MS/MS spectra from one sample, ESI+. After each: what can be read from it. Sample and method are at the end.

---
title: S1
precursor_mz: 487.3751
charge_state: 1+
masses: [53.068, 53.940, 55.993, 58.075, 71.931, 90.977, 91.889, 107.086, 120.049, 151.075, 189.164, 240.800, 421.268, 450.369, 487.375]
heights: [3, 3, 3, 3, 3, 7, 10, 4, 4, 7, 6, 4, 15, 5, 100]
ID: No annotation. Elutes at 5.8 min.

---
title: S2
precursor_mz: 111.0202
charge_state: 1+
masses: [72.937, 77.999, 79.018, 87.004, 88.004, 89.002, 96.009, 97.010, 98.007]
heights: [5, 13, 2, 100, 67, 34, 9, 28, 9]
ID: No confident match or formula. Elutes at 5.8 min.

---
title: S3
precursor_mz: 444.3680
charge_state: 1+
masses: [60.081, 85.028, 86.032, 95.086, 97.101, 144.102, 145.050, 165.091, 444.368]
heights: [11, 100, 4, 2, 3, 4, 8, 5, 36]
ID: Fragments are those of a acylcarnitine. Mass fits CAR 18:0;O, C25H49NO5, as [M+H]+. The places of the oxygens and of any double bond are not determined. Elutes at 5.3 min.
Peak formulas, by exact mass: 60.081 C3H10N+; 85.028 C4H5O2+; 145.050 C6H9O4+; 165.091 C10H13O2+; 444.368 precursor

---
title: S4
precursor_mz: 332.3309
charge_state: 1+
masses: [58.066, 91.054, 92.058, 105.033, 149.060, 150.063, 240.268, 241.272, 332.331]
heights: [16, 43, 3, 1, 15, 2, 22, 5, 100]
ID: Benzyl-dimethyl-tetradecylammonium, CCCCCCCCCCCCCC[N+](C)(C)Cc1ccccc1 or a close isomer (C23H42N, [M]+). (p = 0.95). Elutes at 5.4 min.
Peak formulas, by exact mass: 58.066 C3H8N+; 91.054 C7H7+; 240.268 C16H34N+ (loss of C7H8); 332.331 precursor
Possible structures for C23H42N [M]+ (probability): Benzyl-dimethyl-tetradecylammonium, CCCCCCCCCCCCCC[N+](C)(C)Cc1ccccc1, p=95%; none of these, p=5%

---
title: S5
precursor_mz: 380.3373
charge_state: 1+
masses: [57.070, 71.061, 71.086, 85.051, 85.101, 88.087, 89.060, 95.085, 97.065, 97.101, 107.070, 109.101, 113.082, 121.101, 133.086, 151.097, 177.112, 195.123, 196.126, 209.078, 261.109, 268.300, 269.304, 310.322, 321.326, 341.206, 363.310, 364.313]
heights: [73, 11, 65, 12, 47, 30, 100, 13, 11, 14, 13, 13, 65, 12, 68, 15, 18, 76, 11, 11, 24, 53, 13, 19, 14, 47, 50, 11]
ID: The ion is C20H46NO5+. Class: Organooxygen compounds. (p = 0.98). Elutes at 5.8 min.
Peak formulas, by exact mass: 57.070 C4H9+; 71.086 C5H11+; 85.101 C6H13+; 95.085 C7H11+; 97.065 C6H9O+; 97.101 C7H13+; 107.070 C4H11O3+; 109.101 C8H13+; 121.101 C9H13+; 151.097 C6H15O4+; 195.123 C8H19O5+; 268.300 C18H38N+; 363.310 C20H43O5+ (loss of NH3)

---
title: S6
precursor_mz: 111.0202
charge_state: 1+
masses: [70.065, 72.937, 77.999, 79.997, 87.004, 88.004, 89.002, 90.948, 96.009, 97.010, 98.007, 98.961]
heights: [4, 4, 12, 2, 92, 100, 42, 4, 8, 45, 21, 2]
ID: Unassigned. Elutes at 6.0 min.

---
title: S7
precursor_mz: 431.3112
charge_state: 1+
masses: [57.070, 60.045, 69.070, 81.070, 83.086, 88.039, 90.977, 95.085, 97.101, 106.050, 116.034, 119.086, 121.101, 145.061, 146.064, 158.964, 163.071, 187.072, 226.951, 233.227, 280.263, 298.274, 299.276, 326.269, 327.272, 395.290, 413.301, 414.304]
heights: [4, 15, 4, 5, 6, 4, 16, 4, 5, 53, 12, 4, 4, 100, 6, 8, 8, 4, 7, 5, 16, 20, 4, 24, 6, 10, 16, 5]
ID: Likely formula C22H42N2O6 ([M+H]+, ion C22H43N2O6+). (p = 0.99). Elutes at 5.4 min.
Peak formulas, by exact mass: 57.070 C4H9+; 60.045 C2H6NO+; 69.070 C5H9+; 81.070 C6H9+; 83.086 C6H11+; 88.039 C3H6NO2+; 95.085 C7H11+; 97.101 C7H13+; 106.050 C3H8NO3+; 116.034 C4H6NO3+; 121.101 C9H13+; 145.061 C5H9N2O3+; 163.071 C5H11N2O4+; 187.072 C7H11N2O4+; 233.227 C17H29+; 280.263 C18H34NO+; 298.274 C18H36NO2+; 326.269 C19H36NO3+; 395.290 C22H39N2O4+ (loss of 2 H2O); 413.301 C22H41N2O5+ (loss of H2O)
Possible structures for C22H42N2O6 [M+H]+ (probability): N-3-hydroxy-13-methyl-hexadecanoyl glycyl-serine, CC(C)CCCCCCCCCCCC(O)CC(=O)NCC(=O)NC(CO)C(=O)O, p=30%; CCCCCCCCCCCCCCC(O)CC(=O)NCC(=O)NC(CO)C(=O)O (in silico), p=3%; CCCC(C)CCCCCCCCCC(O)CC(=O)NCC(=O)NC(CO)C(=O)O, p=3%; none of these, p=64%

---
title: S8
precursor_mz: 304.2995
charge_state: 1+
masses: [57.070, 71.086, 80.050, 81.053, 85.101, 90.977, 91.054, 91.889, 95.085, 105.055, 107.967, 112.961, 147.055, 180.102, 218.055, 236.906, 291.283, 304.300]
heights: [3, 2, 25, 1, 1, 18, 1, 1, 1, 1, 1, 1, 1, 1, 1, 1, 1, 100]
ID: Cetylpyridinium, CCCCCCCCCCCCCCCC[n+]1ccccc1 or a close isomer (C21H38N, [M]+). (p = 0.92). Elutes at 5.6 min.
Peak formulas, by exact mass: 57.070 C4H9+; 71.086 C5H11+; 80.050 C5H6N+; 304.300 precursor
Possible structures for C21H38N [M]+ (probability): Cetylpyridinium, CCCCCCCCCCCCCCCC[n+]1ccccc1, p=92%; none of these, p=8%

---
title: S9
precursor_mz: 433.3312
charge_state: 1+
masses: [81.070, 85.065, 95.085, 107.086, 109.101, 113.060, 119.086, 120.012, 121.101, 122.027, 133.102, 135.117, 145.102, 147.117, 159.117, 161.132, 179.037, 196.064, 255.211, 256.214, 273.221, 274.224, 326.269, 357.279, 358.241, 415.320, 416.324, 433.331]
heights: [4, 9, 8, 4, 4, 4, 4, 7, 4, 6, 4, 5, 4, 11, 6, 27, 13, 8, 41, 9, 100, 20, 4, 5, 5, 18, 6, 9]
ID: Likely formula C27H44O4 ([M+H]+, ion C27H45O4+). (p = 0.95). Elutes at 5.7 min.
Peak formulas, by exact mass: 85.065 C5H9O+; 95.085 C7H11+; 109.101 C8H13+; 119.086 C9H11+; 121.101 C9H13+; 135.117 C10H15+; 145.102 C11H13+; 147.117 C11H15+; 159.117 C12H15+; 161.132 C12H17+; 255.211 C19H27+; 273.221 C19H29O+; 357.279 C24H37O2+ (loss of C3H8O2); 415.320 C27H43O3+ (loss of H2O); 433.331 precursor

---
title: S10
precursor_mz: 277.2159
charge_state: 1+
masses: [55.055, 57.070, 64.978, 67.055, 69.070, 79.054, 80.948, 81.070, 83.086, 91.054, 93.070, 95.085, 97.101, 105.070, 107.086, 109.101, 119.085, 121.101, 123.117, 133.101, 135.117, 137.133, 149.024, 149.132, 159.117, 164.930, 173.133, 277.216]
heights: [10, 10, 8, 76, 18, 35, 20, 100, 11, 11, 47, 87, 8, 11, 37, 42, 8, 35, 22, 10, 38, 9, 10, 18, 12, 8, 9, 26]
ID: The ion is C18H29O2+. (p = 1.00). Elutes at 5.2 min.
Peak formulas, by exact mass: 55.055 C4H7+; 57.070 C4H9+; 67.055 C5H7+; 69.070 C5H9+; 79.054 C6H7+; 81.070 C6H9+; 83.086 C6H11+; 91.054 C7H7+; 93.070 C7H9+; 95.085 C7H11+; 97.101 C7H13+; 105.070 C8H9+; 107.086 C8H11+; 109.101 C8H13+; 119.085 C9H11+; 121.101 C9H13+; 123.117 C9H15+; 133.101 C10H13+; 135.117 C10H15+; 137.133 C10H17+; 149.132 C11H17+; 159.117 C12H15+; 173.133 C13H17+; 277.216 precursor

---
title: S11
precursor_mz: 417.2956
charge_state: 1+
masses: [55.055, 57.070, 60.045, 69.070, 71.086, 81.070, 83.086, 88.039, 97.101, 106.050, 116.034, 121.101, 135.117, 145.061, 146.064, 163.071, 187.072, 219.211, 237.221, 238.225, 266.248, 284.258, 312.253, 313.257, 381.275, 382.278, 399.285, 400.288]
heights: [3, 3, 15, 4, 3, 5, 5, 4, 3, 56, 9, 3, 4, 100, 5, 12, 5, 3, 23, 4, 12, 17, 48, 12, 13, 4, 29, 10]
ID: Likely formula C21H40N2O6 ([M+H]+, ion C21H41N2O6+). Class: Carboxylic acids and derivatives. (p = 1.00). Elutes at 5.2 min.
Peak formulas, by exact mass: 60.045 C2H6NO+; 69.070 C5H9+; 81.070 C6H9+; 83.086 C6H11+; 106.050 C3H8NO3+; 116.034 C4H6NO3+; 145.061 C5H9N2O3+; 163.071 C5H11N2O4+; 187.072 C7H11N2O4+; 237.221 C16H29O+; 266.248 C17H32NO+; 284.258 C17H34NO2+; 312.253 C18H34NO3+; 381.275 C21H37N2O4+ (loss of 2 H2O); 399.285 C21H39N2O5+ (loss of H2O)
Possible structures for C21H40N2O6 [M+H]+ (probability): CCCCCCCCCCCCCC(O)CC(=O)NCC(=O)NC(CO)C(=O)O (in silico), p=15%; CC(C)CCCCCCCCCCC(O)CC(=O)NCC(=O)NC(CO)C(=O)O (in silico), p=6%; none of these, p=79%

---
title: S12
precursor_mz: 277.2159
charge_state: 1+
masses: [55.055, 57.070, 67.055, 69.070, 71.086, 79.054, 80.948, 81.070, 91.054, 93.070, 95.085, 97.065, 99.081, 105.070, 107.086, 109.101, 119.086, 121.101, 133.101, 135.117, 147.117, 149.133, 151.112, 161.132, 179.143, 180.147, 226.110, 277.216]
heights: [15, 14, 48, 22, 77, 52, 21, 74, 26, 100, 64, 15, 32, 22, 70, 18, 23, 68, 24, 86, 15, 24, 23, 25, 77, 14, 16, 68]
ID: The ion is C18H29O2+. (p = 1.00). Elutes at 5.6 min.
Peak formulas, by exact mass: 55.055 C4H7+; 57.070 C4H9+; 67.055 C5H7+; 69.070 C5H9+; 71.086 C5H11+; 79.054 C6H7+; 81.070 C6H9+; 91.054 C7H7+; 93.070 C7H9+; 95.085 C7H11+; 97.065 C6H9O+; 99.081 C6H11O+; 105.070 C8H9+; 107.086 C8H11+; 109.101 C8H13+; 119.086 C9H11+; 121.101 C9H13+; 133.101 C10H13+; 135.117 C10H15+; 147.117 C11H15+; 149.133 C11H17+; 151.112 C10H15O+; 161.132 C12H17+; 179.143 C12H19O+ (loss of C6H10O); 277.216 precursor

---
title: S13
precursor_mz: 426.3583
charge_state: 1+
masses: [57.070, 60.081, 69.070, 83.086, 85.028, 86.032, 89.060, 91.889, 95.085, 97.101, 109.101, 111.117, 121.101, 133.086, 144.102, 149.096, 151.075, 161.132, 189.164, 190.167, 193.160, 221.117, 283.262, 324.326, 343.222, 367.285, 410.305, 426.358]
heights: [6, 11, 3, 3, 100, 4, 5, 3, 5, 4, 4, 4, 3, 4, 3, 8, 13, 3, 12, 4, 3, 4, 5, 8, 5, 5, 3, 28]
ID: acylcarnitine; CAR 18:1; C25H47NO4; [M+H]+. Elutes at 5.7 min.
Peak formulas, by exact mass: 57.070 C4H9+; 60.081 C3H10N+; 85.028 C4H5O2+; 95.085 C7H11+; 149.096 C10H13O+; 151.075 C9H11O2+; 189.164 C14H21+; 221.117 C13H17O3+; 283.262 C18H35O2+; 324.326 C21H42NO+; 367.285 C22H39O4+ (loss of C3H9N); 426.358 precursor

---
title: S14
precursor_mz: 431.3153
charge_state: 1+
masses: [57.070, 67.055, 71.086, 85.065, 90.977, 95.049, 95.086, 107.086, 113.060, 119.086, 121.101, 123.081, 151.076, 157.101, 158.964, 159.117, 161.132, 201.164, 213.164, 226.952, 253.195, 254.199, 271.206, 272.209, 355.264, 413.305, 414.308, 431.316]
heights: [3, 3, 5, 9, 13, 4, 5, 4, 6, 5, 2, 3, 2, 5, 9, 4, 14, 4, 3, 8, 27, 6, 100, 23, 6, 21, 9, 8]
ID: The ion is C27H43O4+. Class: Steroids and steroid derivatives. (p = 1.00). Elutes at 6.0 min.
Peak formulas, by exact mass: 71.086 C5H11+; 85.065 C5H9O+; 95.049 C6H7O+; 95.086 C7H11+; 113.060 C6H9O2+; 119.086 C9H11+; 157.101 C12H13+; 161.132 C12H17+; 201.164 C15H21+; 253.195 C19H25+; 271.206 C19H27O+; 355.264 C24H35O2+ (loss of C3H8O2); 413.305 C27H41O3+ (loss of H2O); 431.316 precursor

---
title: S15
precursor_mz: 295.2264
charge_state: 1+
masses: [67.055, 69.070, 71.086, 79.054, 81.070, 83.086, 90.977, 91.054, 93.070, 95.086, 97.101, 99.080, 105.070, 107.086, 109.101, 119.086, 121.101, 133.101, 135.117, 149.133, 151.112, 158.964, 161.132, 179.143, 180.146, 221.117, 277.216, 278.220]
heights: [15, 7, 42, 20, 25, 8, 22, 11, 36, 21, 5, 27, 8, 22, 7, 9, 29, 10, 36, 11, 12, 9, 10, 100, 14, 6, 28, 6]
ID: Lipid FA 18:3;O (C18H30O3, [M+H]+), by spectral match. Compound class: fatty acid. Elutes at 5.5 min.
Peak formulas, by exact mass: 67.055 C5H7+; 69.070 C5H9+; 71.086 C5H11+; 79.054 C6H7+; 81.070 C6H9+; 83.086 C6H11+; 91.054 C7H7+; 93.070 C7H9+; 95.086 C7H11+; 97.101 C7H13+; 99.080 C6H11O+; 105.070 C8H9+; 107.086 C8H11+; 109.101 C8H13+; 119.086 C9H11+; 121.101 C9H13+; 133.101 C10H13+; 135.117 C10H15+; 149.133 C11H17+; 151.112 C10H15O+; 161.132 C12H17+; 179.143 C12H19O+; 277.216 C18H29O2+ (loss of H2O)

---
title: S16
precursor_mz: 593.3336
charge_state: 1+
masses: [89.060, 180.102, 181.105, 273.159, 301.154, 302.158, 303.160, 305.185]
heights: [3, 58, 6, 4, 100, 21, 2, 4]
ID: The ion is C33H45N4O6+. Class: Tetrapyrroles and derivatives. (p = 1.00). Elutes at 5.7 min.
Peak formulas, by exact mass: 180.102 C10H14NO2+; 301.154 C17H21N2O3+

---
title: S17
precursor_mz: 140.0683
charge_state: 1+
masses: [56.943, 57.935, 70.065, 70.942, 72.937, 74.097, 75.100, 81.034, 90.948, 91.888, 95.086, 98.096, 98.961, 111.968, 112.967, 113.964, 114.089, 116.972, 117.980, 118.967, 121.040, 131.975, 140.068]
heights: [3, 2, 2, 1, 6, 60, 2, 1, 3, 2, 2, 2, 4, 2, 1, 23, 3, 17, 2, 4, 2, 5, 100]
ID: No confident match or formula. Elutes at 5.9 min.

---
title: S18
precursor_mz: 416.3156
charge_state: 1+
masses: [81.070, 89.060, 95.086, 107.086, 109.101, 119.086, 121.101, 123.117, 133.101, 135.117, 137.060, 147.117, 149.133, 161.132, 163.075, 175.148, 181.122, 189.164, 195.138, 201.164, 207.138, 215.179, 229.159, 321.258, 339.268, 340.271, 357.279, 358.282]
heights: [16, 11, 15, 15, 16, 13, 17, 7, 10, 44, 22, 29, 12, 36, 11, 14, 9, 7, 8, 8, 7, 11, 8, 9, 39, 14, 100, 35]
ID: The ion is C26H42NO3+. Class: Steroids and steroid derivatives. (p = 0.96). Elutes at 5.9 min.
Peak formulas, by exact mass: 81.070 C6H9+; 95.086 C7H11+; 107.086 C8H11+; 109.101 C8H13+; 119.086 C9H11+; 121.101 C9H13+; 123.117 C9H15+; 133.101 C10H13+; 135.117 C10H15+; 137.060 C8H9O2+; 147.117 C11H15+; 149.133 C11H17+; 161.132 C12H17+; 163.075 C10H11O2+; 175.148 C13H19+; 181.122 C11H17O2+; 189.164 C14H21+; 195.138 C12H19O2+; 201.164 C15H21+; 207.138 C13H19O2+; 215.179 C16H23+; 229.159 C16H21O+; 321.258 C24H33+ (loss of C2H9NO3); 339.268 C24H35O+ (loss of C2H7NO2); 357.279 C24H37O2+ (loss of C2H5NO)

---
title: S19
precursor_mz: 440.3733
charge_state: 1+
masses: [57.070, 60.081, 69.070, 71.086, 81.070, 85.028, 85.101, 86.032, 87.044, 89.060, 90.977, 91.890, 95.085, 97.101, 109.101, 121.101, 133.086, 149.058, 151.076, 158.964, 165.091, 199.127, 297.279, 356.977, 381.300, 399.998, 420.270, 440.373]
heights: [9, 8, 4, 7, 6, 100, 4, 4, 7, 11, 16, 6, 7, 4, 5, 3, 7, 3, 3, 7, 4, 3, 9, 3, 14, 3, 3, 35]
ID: Lipid: CAR 19:1 (C26H49NO4, [M+H]+). Elutes at 5.8 min.
Peak formulas, by exact mass: 57.070 C4H9+; 60.081 C3H10N+; 69.070 C5H9+; 71.086 C5H11+; 81.070 C6H9+; 85.028 C4H5O2+; 85.101 C6H13+; 87.044 C4H7O2+; 95.085 C7H11+; 109.101 C8H13+; 297.279 C19H37O2+; 381.300 C23H41O4+ (loss of C3H9N); 440.373 precursor

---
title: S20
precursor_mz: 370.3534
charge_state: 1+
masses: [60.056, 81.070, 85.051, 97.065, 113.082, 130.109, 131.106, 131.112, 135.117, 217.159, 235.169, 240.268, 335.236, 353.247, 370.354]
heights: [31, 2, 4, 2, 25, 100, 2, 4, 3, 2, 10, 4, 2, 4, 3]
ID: Unknown. Elutes at 5.4 min.

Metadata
Source: Homo sapiens
Mass spectrometer: Q Exactive
Study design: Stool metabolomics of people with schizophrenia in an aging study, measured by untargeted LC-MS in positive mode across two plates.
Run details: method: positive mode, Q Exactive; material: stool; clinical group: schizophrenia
Title: Schizophrenia and aging study
MassIVE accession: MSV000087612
